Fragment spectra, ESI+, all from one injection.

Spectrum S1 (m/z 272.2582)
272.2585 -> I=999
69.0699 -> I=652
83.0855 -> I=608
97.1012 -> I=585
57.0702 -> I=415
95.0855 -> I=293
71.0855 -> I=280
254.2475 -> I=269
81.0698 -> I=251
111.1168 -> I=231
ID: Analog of FA 16:1; mass difference +17.0265, +H3N. That gives C16H34NO2+. Suggests ammonia added, most simply the ammonium adduct of the same compound. Treat the relationship as a lead only. Eluted at 431 s.

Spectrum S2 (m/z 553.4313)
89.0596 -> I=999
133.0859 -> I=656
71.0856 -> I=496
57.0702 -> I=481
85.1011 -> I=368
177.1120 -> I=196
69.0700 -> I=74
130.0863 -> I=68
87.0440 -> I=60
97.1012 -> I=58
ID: Main product ions: 133.0859 C6H13O3+, 89.0596 C4H9O2+, 71.0856 C5H11+, 57.0702 C4H9+. C29H61O9+; most likely C29H60O9 as [M+H]+. No structure assigned. Confidence 0.98. Eluted at 433 s.
Candidates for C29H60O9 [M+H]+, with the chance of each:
- CCCCCCCCCCCCCOCCOCCOCCOCCOCCOCCOCCOCCO 27%
- CCCCCCC(C)CCCCCOCCOCCOCCOCCOCCOCCOCCOCCO (in silico) 3%
- none of these 70%

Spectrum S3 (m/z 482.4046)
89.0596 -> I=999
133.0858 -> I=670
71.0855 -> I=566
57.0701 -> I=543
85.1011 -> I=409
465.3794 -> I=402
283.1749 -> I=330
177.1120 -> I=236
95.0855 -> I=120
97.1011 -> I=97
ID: Main product ions: 465.3794 C25H53O7+, 85.1011 C6H13+, 71.0855 C5H11+, 57.0701 C4H9+. C25H56NO7+; most likely C25H52O7 as [M+NH4]+. No structure assigned. Confidence 0.98. Eluted at 433 s.
Candidates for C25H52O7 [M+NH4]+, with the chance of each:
- CCCCCCCCCCCCCOCCOCCOCCOCCOCCOCCO 30%
- CC(C)CCCCCCCCCCOCCOCCOCCOCCOCCOCCO 11%
- none of these 59%

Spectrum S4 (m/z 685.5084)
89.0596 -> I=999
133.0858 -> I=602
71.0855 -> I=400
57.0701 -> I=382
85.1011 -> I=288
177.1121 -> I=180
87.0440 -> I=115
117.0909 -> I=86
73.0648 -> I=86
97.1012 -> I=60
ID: Composition C35H73O12+; not identified further. Confidence 0.99. Eluted at 433 s.

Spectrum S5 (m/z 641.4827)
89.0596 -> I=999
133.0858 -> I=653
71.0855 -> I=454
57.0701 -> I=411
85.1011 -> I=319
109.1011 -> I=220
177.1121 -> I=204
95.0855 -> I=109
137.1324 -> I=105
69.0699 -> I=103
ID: C33H69O11+; most likely C33H68O11 as [M+H]+. No structure assigned. Confidence 0.95. Eluted at 433 s.
Candidates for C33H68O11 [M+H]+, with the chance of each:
- C13-Alcohol-10-ethoxylate, CCCCCCCCCCCCCOCCOCCOCCOCCOCCOCCOCCOCCOCCOCCO 30%
- CC(C)CCCCCCCCCCOCCOCCOCCOCCOCCOCCOCCOCCOCCOCCO 7%
- none of these 63%

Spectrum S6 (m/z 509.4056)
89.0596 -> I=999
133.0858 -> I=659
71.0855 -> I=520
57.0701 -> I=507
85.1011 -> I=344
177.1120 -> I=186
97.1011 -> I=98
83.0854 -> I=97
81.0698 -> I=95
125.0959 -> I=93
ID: C27H57O8+; most likely C27H56O8 as [M+H]+. No structure assigned. Confidence 0.97. Eluted at 434 s.
Candidates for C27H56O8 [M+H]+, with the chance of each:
- CCCCCCCCCCCCCOCCOCCOCCOCCOCCOCCOCCO 30%
- CC(C)CCCCCCCCCCOCCOCCOCCOCCOCCOCCOCCO 10%
- none of these 60%

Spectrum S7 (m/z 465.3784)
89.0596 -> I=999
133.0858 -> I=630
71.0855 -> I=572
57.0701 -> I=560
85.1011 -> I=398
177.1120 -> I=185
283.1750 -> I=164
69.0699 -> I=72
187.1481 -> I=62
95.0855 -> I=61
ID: C25H53O7+; most likely C25H52O7 as [M+H]+. No structure assigned. Class: Organooxygen compounds. Confidence 0.96. Eluted at 434 s.
Candidates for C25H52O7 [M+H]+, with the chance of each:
- CCCCCCCCCCCCCOCCOCCOCCOCCOCCOCCO 30%
- CC(C)CCCCCCCCCCOCCOCCOCCOCCOCCOCCO 12%
- none of these 58%

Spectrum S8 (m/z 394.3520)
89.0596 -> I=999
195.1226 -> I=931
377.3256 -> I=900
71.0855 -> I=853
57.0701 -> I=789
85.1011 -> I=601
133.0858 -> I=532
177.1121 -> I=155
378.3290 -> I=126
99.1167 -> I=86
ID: Assigned ions: 377.3256 C21H45O5+, 195.1226 C8H19O5+, 71.0855 C5H11+. C21H48NO5+; most likely C21H44O5 as [M+NH4]+. No structure assigned. Confidence 0.99. Eluted at 435 s.
Candidates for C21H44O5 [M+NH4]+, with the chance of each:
- 2-[2-[2-(2-tridecoxyethoxy)ethoxy]ethoxy]ethanol, CCCCCCCCCCCCCOCCOCCOCCOCCO 30%
- 2-[2-[2-[2-(11-methyldodecoxy)ethoxy]ethoxy]ethoxy]ethanol, CC(C)CCCCCCCCCCOCCOCCOCCOCCO 5%
- none of these 65%

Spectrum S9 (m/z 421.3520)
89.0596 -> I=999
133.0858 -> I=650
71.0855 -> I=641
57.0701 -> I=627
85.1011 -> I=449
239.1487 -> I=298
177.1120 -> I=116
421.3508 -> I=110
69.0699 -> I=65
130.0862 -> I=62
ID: C23H49O6+; most likely C23H48O6 as [M+H]+. No structure assigned. Confidence 0.97. Eluted at 435 s.
Candidates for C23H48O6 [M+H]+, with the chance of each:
- 2-[2-[2-[2-(2-tridecoxyethoxy)ethoxy]ethoxy]ethoxy]ethanol, CCCCCCCCCCCCCOCCOCCOCCOCCOCCO 48%
- none of these 52%

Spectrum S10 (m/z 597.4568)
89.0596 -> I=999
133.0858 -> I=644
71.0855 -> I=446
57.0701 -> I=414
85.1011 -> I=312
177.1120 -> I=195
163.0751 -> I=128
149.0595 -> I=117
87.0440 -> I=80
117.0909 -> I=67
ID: Peaks explained: 133.0858 C6H13O3+, 89.0596 C4H9O2+, 71.0855 C5H11+, 57.0701 C4H9+. Composition C31H65O10+; not identified further. Class: Organooxygen compounds. Confidence 0.99. Eluted at 436 s.

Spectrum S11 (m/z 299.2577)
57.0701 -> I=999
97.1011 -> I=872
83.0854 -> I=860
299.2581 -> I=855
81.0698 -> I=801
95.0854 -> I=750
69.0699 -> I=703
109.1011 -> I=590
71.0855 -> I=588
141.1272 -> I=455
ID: Fragments: 97.1011 C7H13+, 83.0854 C6H11+, 57.0701 C4H9+. Composition C18H35O3+; not identified further. Confidence 1.00. Eluted at 439 s.

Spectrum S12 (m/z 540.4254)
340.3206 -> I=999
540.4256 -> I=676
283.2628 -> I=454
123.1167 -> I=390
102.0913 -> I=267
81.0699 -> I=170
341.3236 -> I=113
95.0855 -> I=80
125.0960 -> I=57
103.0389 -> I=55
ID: C31H58NO6+; most likely C31H57NO6 as [M+H]+. No structure assigned. Class: Fatty Acyls. Confidence 0.92. Eluted at 441 s.
Candidates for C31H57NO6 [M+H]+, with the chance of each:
- CCCCCCCCCCCCCCCC(=O)OCCN1C(C)(C)CC(OC(=O)CCC(=O)O)CC1(C)C (in silico) 23%
- none of these 77%

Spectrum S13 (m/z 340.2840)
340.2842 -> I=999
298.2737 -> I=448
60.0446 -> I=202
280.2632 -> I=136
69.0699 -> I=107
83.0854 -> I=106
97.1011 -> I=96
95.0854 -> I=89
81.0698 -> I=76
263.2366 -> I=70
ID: C20H38NO3+; most likely C20H37NO3 as [M+H]+. No structure assigned. Confidence 0.79. Eluted at 444 s.

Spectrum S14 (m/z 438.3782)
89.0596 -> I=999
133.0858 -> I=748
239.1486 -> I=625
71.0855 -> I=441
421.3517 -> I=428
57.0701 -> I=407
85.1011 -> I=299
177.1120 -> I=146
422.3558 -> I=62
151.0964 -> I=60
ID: C23H52NO6+; most likely C23H48O6 as [M+NH4]+. No structure assigned. Class: Organooxygen compounds. Confidence 0.99. Eluted at 445 s.
Candidates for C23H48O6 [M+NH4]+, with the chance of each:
- 2-[2-[2-[2-(2-tridecoxyethoxy)ethoxy]ethoxy]ethoxy]ethanol, CCCCCCCCCCCCCOCCOCCOCCOCCOCCO 30%
- none of these 70%

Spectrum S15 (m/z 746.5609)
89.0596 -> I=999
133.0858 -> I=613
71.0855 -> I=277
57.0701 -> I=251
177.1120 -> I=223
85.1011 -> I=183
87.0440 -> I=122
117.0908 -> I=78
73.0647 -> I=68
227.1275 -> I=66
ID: Assigned ions: 177.1120 C8H17O4+, 133.0858 C6H13O3+, 89.0596 C4H9O2+, 85.1011 C6H13+, 71.0855 C5H11+, 57.0701 C4H9+. C37H80NO13+; most likely C37H76O13 as [M+NH4]+. No structure assigned. Confidence 0.96. Eluted at 447 s.
Candidates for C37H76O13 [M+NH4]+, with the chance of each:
- CCCCCCCCCCCCCOCCOCCOCCOCCOCCOCCOCCOCCOCCOCCOCCOCCO 30%
- CC(C)CCCCCCCCCCOCCOCCOCCOCCOCCOCCOCCOCCOCCOCCOCCOCCO 6%
- none of these 64%

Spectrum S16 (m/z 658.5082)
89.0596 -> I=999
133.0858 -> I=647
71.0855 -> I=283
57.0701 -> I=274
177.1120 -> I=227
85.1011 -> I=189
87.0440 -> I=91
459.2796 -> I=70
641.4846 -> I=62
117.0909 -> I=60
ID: Composition C33H72NO11+; not identified further. Class: Organooxygen compounds. Confidence 1.00. Eluted at 448 s.

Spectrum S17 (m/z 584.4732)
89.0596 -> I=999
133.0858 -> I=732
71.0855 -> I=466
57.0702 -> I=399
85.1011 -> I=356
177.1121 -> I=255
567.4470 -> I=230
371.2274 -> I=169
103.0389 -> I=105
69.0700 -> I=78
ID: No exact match. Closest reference: Polidocanol, CCCCCCCCCCCCOCCOCCOCCOCCOCCOCCOCCOCCOCCO ([M+NH4]+ 600.4681), shifted by -15.9949 (-O). That gives C30H62O9 ([M+NH4]+). Treat the relationship as a lead only. Eluted at 450 s.

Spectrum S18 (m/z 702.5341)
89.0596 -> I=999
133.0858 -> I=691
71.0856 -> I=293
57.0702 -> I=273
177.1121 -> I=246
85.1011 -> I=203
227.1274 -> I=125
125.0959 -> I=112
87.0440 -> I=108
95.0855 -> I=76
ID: C35H76NO12+; most likely C35H72O12 as [M+NH4]+. No structure assigned. Confidence 0.92. Eluted at 451 s.
Candidates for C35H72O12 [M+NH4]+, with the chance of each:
- CCCCCCCCCCCCCOCCOCCOCCOCCOCCOCCOCCOCCOCCOCCOCCO 30%
- CC(C)CCCCCCCCCCOCCOCCOCCOCCOCCOCCOCCOCCOCCOCCOCCO 8%
- none of these 62%

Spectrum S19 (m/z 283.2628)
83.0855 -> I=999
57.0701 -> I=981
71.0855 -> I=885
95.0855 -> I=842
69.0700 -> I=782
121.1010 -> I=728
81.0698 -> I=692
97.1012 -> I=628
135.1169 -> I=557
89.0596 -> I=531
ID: Composition C18H35O2+; not identified further. Class: Fatty Acyls. May be an in-source fragment. Confidence 0.99. Eluted at 452 s.

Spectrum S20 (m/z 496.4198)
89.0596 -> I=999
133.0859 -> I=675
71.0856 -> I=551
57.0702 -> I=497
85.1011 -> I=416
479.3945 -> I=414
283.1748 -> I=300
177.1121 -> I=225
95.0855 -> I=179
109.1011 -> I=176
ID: C26H58NO7+; most likely C26H54O7 as [M+NH4]+. No structure assigned. Confidence 0.94. Eluted at 453 s.
Candidates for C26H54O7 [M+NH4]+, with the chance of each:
- 3,6,9,12,15,18-Hexaoxadotriacontan-1-ol, CCCCCCCCCCCCCCOCCOCCOCCOCCOCCOCCO 48%
- none of these 52%

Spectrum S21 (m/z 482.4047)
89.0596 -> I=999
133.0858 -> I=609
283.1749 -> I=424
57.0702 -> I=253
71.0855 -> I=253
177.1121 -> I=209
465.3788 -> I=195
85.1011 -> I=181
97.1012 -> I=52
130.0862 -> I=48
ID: C25H56NO7+; most likely C25H52O7 as [M+NH4]+. No structure assigned. Confidence 0.99. Eluted at 454 s.
Candidates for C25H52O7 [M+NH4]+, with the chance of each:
- CCCCCCCCCCCCCOCCOCCOCCOCCOCCOCCO 30%
- CC(C)CCCCCCCCCCOCCOCCOCCOCCOCCOCCO 11%
- none of these 59%

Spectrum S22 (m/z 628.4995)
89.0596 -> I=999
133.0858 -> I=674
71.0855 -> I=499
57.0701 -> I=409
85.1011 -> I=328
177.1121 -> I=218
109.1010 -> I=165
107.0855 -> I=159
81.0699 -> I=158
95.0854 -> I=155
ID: Peaks explained: 133.0858 C6H13O3+, 89.0596 C4H9O2+, 71.0855 C5H11+. C32H70NO10+; most likely C32H66O10 as [M+NH4]+. No structure assigned. Confidence 0.92. Eluted at 455 s.
Candidates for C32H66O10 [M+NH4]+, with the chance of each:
- CCCCCCCCCCCCCCOCCOCCOCCOCCOCCOCCOCCOCCOCCO 50%
- none of these 50%

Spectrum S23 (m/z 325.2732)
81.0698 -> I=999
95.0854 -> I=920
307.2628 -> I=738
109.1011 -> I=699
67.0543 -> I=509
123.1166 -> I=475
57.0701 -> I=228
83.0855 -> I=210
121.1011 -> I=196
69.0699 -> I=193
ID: Composition C20H37O3+; not identified further. Confidence 1.00. Eluted at 456 s.

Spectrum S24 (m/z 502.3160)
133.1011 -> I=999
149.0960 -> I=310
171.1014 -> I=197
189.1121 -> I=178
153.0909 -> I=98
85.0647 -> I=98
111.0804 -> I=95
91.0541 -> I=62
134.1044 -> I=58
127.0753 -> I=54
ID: Fragment formulas: 189.1121 C9H17O4+, 171.1014 C9H15O3+, 149.0960 C10H13O+, 133.1011 C10H13+. C29H40O6, [M+NH4]+: CCCc1ccc(C2OC(C(O)CO)C3OC(c4ccc(CCC)cc4)OC(CCC)C3O2)cc1 or an isomer (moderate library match). Eluted at 458 s.

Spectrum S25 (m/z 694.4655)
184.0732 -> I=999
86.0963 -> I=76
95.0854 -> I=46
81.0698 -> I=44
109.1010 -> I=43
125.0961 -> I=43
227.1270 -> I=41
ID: Composition C35H69NO10P+; not identified further. Class: Glycerophospholipids. Confidence 0.99. Eluted at 460 s.

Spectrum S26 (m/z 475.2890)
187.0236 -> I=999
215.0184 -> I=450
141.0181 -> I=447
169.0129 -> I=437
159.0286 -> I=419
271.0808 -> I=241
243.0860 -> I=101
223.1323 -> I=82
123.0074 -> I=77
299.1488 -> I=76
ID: Fragment formulas: 215.0184 C8H7O7+, 187.0236 C7H7O6+, 141.0181 C6H5O4+. C24H43O9+; most likely C24H42O9 as [M+H]+. No structure assigned. Confidence 0.95. Eluted at 461 s.

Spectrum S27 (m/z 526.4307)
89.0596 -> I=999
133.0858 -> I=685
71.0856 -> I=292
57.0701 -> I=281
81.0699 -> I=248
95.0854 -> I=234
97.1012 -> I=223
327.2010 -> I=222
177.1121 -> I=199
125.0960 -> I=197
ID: C27H60NO8+; most likely C27H56O8 as [M+NH4]+. No structure assigned. Confidence 0.92. Eluted at 463 s.
Candidates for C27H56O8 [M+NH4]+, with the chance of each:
- CCCCCCCCCCCCCOCCOCCOCCOCCOCCOCCOCCO 30%
- CC(C)CCCCCCCCCCOCCOCCOCCOCCOCCOCCOCCO 6%
- none of these 64%

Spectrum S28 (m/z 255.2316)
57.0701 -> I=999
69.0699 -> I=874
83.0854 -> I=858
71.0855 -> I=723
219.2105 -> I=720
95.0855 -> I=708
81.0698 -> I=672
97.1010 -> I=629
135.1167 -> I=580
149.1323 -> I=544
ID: Composition C16H31O2+; not identified further. Class: Fatty Acyls. Confidence 1.00. Eluted at 471 s.

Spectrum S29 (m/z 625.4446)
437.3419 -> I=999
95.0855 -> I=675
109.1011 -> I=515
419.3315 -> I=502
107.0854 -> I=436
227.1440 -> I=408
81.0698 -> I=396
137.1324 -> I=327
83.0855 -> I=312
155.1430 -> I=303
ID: Assigned ions: 437.3419 C30H45O2+, 95.0855 C7H11+. Composition C39H61O6+; not identified further. Confidence 0.93. Eluted at 472 s.

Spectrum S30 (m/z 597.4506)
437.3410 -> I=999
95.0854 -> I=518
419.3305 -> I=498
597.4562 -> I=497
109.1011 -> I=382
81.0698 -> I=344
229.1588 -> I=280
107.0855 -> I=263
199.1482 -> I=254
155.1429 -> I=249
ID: Precursor ion composition C38H61O5+; no structure assigned. Eluted at 474 s.

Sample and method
Source given for the study: built environment
Instrument: Q Exactive
Run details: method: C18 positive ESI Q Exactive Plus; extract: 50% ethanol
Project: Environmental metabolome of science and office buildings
Tags: built environment
Repository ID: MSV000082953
